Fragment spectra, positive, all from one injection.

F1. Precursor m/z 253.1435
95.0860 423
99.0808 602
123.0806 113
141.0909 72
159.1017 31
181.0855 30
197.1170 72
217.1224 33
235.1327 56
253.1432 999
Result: Likely formula C14H20O4 ([M+H]+, ion C14H21O4+). Estimated probability 0.88. Observed at 299 s.
Peak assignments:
- 95.0860 C7H11+
- 99.0808 C6H11O+
- 123.0806 C8H11O+
- 141.0909 C8H13O2+
- 159.1017 C8H15O3+ (C6H6O lost)
- 181.0855 C10H13O3+ (C4H8O lost)
- 197.1170 C11H17O3+ (C3H4O lost)
- 217.1224 C14H17O2+ (2 H2O lost)
- 235.1327 C14H19O3+ (H2O lost)
- 253.1432 precursor

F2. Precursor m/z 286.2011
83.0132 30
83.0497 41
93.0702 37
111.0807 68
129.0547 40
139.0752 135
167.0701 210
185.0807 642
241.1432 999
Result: Composition C15H28NO4+; not identified further. Estimated probability 1.00. Observed at 318 s.
Peak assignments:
- 83.0497 C5H7O+
- 111.0807 C7H11O+
- 129.0547 C6H9O3+
- 139.0752 C8H11O2+
- 185.0807 C9H13O4+
- 241.1432 C13H21O4+ (C2H7N lost)

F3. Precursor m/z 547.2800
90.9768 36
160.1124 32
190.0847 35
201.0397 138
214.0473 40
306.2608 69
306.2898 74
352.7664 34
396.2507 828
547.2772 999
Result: Not annotated. Observed at 321 s.

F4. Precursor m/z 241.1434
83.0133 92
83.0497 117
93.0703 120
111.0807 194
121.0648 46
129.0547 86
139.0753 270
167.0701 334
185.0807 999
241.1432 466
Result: Likely formula C13H20O4 ([M+H]+, ion C13H21O4+). Estimated probability 0.96. Observed at 323 s.
Peak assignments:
- 83.0133 C4H3O2+
- 83.0497 C5H7O+
- 93.0703 C7H9+
- 111.0807 C7H11O+
- 121.0648 C8H9O+
- 129.0547 C6H9O3+
- 139.0753 C8H11O2+
- 167.0701 C9H11O3+ (C4H10O lost)
- 185.0807 C9H13O4+ (C4H8 lost)
- 241.1432 precursor

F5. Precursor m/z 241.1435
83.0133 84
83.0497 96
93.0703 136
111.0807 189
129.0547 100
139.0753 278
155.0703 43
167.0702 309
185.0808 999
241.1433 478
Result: Likely formula C13H20O4 ([M+H]+, ion C13H21O4+). Estimated probability 0.96. Observed at 328 s.
Peak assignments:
- 83.0133 C4H3O2+
- 83.0497 C5H7O+
- 93.0703 C7H9+
- 111.0807 C7H11O+
- 129.0547 C6H9O3+
- 139.0753 C8H11O2+
- 155.0703 C8H11O3+ (C5H10O lost)
- 167.0702 C9H11O3+ (C4H10O lost)
- 185.0808 C9H13O4+ (C4H8 lost)
- 241.1433 precursor

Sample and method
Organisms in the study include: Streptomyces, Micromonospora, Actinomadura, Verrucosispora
Mass spectrometer: Q Exactive
Medium: medium A1
Time: 7 days
Method: Q Exactive, C18, positive mode
Strain: PTE-081
Material: bacterial culture crude extract
Extract: ethyl acetate
Title: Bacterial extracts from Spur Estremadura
